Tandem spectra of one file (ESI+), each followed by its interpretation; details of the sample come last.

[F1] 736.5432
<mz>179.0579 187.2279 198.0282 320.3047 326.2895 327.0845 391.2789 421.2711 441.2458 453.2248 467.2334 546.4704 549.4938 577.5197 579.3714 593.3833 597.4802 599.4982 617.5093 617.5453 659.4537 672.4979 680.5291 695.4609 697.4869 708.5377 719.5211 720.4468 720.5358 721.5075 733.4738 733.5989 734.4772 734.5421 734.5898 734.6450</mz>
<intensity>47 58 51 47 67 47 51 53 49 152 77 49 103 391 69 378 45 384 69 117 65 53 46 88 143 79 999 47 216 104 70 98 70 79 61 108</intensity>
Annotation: Unassigned. RT = 695 s

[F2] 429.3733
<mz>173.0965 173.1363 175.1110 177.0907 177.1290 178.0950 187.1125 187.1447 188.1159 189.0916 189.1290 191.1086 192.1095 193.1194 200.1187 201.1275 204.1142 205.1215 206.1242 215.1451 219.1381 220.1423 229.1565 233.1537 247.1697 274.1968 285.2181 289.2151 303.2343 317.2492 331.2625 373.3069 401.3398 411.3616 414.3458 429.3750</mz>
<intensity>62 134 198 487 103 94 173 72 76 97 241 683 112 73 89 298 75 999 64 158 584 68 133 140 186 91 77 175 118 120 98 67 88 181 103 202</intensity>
<label>"C12H13O+" "" "C12H15O+" "C11H13O2+" "" "" "C13H15O+" "" "" "C12H13O2+" "" "" "" "" "" "C14H17O+" "" "C13H17O2+" "" "" "C14H19O2+" "" "" "C15H21O2+" "C16H23O2+" "" "" "C19H29O2+" "" "" "C22H35O2+ (C7H14 lost)" "" "C27H45O2+ (C2H4 lost)" "C29H47O+ (H2O lost)" "" "C29H49O2+ precursor"</label>
Annotation: Ion formula C29H49O2+; adduct and structure open. RT = 603 s

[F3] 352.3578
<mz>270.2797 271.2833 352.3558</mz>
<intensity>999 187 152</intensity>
<label>"C17H36NO+ (C6H10 lost)" "" "C23H46NO+ precursor"</label>
Annotation: C23H46NO+; most likely C23H45NO as [M+H]+. No structure assigned. RT = 565 s.
Structure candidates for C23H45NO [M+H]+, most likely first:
- N-cyclohexylheptadecanamide, CCCCCCCCCCCCCCCCC(=O)NC1CCCCC1 (25%)
- CCCCCCCCCCCCCCCC(=O)N(C)C1CCCCC1 (in silico) (4%)
- something else (71%)

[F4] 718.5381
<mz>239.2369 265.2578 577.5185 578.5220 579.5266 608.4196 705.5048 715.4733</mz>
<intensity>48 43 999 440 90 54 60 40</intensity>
<label>"C16H31O+" "" "C37H69O4+" "" "" "" "" ""</label>
Annotation: Level 3: PE 34:1 | C39H76NO8P | [M+H]+. RT = 652 s

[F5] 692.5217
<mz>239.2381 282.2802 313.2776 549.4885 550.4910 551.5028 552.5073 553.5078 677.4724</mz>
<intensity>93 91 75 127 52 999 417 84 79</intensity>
<label>"" "C18H36NO+" "" "C35H65O4+" "" "C35H67O4+" "" "" ""</label>
Annotation: Level 3: PE 32:0 | C37H74NO8P | [M+H]+. Sum composition; the individual chains are not resolved. RT = 599 s

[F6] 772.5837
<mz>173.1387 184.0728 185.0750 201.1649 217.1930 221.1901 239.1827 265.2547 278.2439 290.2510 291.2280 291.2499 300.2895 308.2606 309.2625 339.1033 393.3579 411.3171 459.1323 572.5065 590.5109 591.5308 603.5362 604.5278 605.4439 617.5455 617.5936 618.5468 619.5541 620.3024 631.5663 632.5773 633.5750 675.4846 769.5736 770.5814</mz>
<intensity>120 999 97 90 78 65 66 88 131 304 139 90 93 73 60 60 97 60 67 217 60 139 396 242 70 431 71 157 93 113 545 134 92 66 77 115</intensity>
<label>"" "C5H15NO4P+" "" "" "" "C15H25O+" "" "" "" "" "" "" "C18H38NO2+" "" "" "" "" "" "" "" "" "" "C39H71O4+" "C38H70NO4+" "" "" "" "" "" "" "C41H75O4+" "" "" "" "" ""</label>
Annotation: Ion formula C43H83NO8P+; adduct and structure open. Likely class: Glycerophospholipids. RT = 573 s

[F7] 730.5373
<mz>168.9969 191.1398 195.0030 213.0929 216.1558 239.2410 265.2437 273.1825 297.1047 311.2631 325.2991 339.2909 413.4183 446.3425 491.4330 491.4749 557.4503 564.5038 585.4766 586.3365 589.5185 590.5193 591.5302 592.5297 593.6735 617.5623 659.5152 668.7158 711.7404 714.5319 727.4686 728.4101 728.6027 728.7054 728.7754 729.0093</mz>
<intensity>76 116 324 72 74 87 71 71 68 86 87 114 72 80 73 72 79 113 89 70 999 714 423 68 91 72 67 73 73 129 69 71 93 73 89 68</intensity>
<label>"" "" "" "" "" "" "" "" "" "" "" "C24H37N+•" "" "" "" "" "" "" "" "" "C38H69O4+" "" "" "C37H70NO4+" "" "" "" "" "" "" "" "" "" "" "" ""</label>
Annotation: phosphatidylethanolamine; PE 35:2; C40H76NO8P; [M+H]+. Only the total of carbons and double bonds is known. RT = 637 s

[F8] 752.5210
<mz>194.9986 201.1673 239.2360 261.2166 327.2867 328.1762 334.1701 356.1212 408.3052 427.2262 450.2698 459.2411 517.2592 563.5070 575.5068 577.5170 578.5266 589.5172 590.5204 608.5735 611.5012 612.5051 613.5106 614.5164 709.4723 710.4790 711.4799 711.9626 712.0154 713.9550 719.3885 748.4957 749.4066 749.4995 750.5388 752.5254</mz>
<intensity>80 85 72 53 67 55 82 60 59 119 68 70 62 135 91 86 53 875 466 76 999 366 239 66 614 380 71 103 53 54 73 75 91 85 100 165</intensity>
<label>"" "" "C16H31O+" "" "" "" "" "" "" "" "" "" "" "C39H65NO+•" "" "C37H69O4+" "" "C38H69O4+" "" "" "" "" "" "" "" "" "" "" "" "" "" "" "" "" "" "C42H75NO8P+ precursor"</label>
Annotation: [M+H]+ of PE 37:5, C42H74NO8P (rule-based lipid annotation). RT = 576 s

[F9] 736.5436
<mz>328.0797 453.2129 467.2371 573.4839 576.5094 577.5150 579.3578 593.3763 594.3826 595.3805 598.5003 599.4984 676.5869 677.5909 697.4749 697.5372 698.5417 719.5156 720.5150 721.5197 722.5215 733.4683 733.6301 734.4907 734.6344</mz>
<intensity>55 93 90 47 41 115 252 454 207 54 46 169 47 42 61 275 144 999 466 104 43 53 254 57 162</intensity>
<label>"" "" "C21H36N2NaO8+" "" "" "" "" "C30H54N2NaO8+" "" "" "C33H69NNaO6+" "" "" "" "" "C39H73N2O8+ (H2NNa lost)" "" "C39H72N2NaO8+ (NH3 lost)" "C38H71N3NaO8+ (CH4 lost)" "" "" "" "" "" ""</label>
Annotation: Level 4: C39H75N3O8 | [M+Na]+. RT = 706 s

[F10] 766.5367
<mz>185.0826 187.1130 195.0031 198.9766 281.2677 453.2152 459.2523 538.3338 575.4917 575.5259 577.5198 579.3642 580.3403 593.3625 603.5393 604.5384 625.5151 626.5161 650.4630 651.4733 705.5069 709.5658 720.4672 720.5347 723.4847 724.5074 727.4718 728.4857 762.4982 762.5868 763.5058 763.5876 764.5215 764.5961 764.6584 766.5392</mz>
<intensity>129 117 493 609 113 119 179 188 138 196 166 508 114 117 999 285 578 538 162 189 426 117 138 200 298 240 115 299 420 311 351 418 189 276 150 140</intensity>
<label>"C12H11NO+•" "" "" "" "" "" "C23H40O7P+" "" "C36H65NO4+•" "" "C37H69O4+" "" "C31H51NO7P+" "" "C42H69NO+•" "" "" "C40H68NO4+" "" "C38H68O6P+" "C41H72NO6P+•" "" "" "C42H75NO6P+ (CH2O2 lost)" "C40H70NO8P+•" "" "" "" "" "" "" "" "" "" "" "C43H77NO8P+ precursor"</label>
Annotation: [M+H]+ of PE 38:5, C43H76NO8P (rule-based lipid annotation). Sum composition; the individual chains are not resolved. RT = 708 s

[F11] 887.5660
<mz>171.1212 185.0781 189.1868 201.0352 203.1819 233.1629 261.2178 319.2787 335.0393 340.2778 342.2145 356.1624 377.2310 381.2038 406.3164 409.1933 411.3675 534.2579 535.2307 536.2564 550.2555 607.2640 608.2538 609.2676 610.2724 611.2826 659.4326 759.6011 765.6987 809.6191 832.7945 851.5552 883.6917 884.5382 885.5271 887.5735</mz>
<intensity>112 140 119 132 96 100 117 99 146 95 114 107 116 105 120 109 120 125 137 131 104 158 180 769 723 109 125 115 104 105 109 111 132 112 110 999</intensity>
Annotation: No annotation. RT = 627 s

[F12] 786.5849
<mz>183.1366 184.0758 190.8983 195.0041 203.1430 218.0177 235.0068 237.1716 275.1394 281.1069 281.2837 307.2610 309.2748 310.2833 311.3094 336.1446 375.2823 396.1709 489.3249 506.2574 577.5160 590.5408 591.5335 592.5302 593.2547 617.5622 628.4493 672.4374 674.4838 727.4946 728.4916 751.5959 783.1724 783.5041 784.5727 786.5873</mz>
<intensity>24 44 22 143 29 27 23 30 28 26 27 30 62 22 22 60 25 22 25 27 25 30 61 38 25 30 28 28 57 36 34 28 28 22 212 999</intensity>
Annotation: No annotation. RT = 659 s

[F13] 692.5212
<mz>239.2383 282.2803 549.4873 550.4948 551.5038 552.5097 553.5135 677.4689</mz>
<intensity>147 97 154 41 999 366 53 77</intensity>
<label>"" "" "C35H65O4+" "C31H69NO4P+" "C35H67O4+" "" "" ""</label>
Annotation: Fragments are those of a phosphatidylethanolamine. Mass fits PE 32:0, C37H74NO8P, as [M+H]+. Only the total of carbons and double bonds is known. RT = 599 s

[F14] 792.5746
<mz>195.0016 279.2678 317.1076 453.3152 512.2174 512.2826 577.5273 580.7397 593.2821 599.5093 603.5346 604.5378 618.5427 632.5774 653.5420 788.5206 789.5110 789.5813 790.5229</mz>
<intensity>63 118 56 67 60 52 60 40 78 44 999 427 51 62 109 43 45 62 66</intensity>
<label>"" "C19H35O+" "" "" "" "" "" "" "" "" "C39H71O4+" "" "" "" "" "" "" "" ""</label>
Annotation: [M+NH4]+ of PG 36:2, C42H79O10P (rule-based lipid annotation). RT = 626 s

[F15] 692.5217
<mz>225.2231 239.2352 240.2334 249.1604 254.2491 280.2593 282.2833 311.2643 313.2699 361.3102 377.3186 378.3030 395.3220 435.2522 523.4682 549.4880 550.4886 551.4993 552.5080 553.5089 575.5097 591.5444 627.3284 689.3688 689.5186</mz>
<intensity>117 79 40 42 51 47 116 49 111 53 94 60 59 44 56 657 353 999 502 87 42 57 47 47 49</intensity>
<label>"" "" "" "C12H26O3P+" "" "" "" "" "" "C24H41O2+" "" "" "" "C21H40O7P+" "" "C35H65O4+" "" "" "" "" "" "" "" "" ""</label>
Annotation: Fragments are those of a phosphatidylethanolamine. Mass fits PE 32:0, C37H74NO8P, as [M+H]+. RT = 728 s

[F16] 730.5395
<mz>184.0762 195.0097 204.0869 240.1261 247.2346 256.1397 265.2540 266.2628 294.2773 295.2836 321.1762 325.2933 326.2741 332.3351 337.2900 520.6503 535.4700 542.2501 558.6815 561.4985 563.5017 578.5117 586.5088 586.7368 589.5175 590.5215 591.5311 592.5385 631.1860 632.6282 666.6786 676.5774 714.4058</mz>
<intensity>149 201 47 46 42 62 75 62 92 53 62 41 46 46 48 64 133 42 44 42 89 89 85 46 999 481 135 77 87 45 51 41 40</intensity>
<label>"C12H10NO+" "" "C8H14NO5+" "" "" "" "" "" "" "" "" "" "" "" "C25H37+" "" "C34H63O4+" "" "" "C33H70O4P+" "C36H67O4+" "C36H68NO4+" "" "" "C38H69O4+" "" "" "" "" "" "" "" ""</label>
Annotation: Ion formula C40H77NO8P+; adduct and structure open. Likely class: Glycerophospholipids. RT = 730 s

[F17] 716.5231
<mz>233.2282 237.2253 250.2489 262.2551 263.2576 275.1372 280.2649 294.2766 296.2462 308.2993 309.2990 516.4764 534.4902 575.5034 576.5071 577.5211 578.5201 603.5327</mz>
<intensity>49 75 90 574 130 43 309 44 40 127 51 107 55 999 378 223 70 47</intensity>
<label>"" "" "" "" "" "" "" "" "" "" "" "C34H62NO2+" "C34H64NO3+" "C37H67O4+" "" "C37H69O4+" "" ""</label>
Annotation: PE 34:2, C39H74NO8P, [M+H]+; phosphatidylethanolamine by its class-specific fragments. Only the total of carbons and double bonds is known. RT = 573 s

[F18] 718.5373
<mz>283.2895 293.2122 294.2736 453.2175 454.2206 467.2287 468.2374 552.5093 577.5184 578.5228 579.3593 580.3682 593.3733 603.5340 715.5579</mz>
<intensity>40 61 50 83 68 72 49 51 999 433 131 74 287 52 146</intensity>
<label>"" "C18H29O3+" "" "" "" "" "" "" "C37H69O4+" "" "" "" "" "" ""</label>
Annotation: phosphatidylethanolamine; PE 34:1; C39H76NO8P; [M+H]+. Only the total of carbons and double bonds is known. RT = 720 s

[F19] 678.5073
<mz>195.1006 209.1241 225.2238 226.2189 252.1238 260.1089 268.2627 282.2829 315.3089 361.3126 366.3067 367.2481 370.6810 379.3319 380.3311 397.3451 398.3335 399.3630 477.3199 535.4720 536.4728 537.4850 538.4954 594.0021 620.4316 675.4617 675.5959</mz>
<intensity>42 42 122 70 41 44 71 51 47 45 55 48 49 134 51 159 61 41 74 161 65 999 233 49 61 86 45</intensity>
<label>"C11H15O3+" "" "" "" "C13H18NO4+" "" "C17H34NO+" "" "" "" "" "C21H35O5+" "" "C21H48O3P+" "" "" "" "" "" "C34H63O4+" "" "C34H65O4+" "" "" "" "" ""</label>
Annotation: Fragments are those of a phosphatidylethanolamine. Mass fits PE 31:0, C36H72NO8P, as [M+H]+. RT = 570 s

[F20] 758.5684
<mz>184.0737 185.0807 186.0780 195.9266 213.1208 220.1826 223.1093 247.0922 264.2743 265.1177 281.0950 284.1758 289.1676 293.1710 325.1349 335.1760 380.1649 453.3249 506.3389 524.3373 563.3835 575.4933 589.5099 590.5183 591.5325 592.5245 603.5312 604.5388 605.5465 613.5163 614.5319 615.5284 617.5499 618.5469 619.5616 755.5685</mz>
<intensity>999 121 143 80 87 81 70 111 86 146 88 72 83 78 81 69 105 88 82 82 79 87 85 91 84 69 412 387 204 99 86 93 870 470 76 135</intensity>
<label>"C5H15NO4P+" "C9H13O4+" "" "" "" "" "C9H20O4P+" "" "" "" "" "" "" "" "" "C19H28O3P+" "" "" "" "" "" "" "" "" "C38H71O4+" "" "C39H71O4+" "" "" "C40H69O4+" "" "" "C40H73O4+" "C39H72NO4+" "" ""</label>
Annotation: Ion formula C42H81NO8P+; adduct and structure open. Likely class: Glycerophospholipids. RT = 572 s

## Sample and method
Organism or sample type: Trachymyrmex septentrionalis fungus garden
Instrument: maXis
Run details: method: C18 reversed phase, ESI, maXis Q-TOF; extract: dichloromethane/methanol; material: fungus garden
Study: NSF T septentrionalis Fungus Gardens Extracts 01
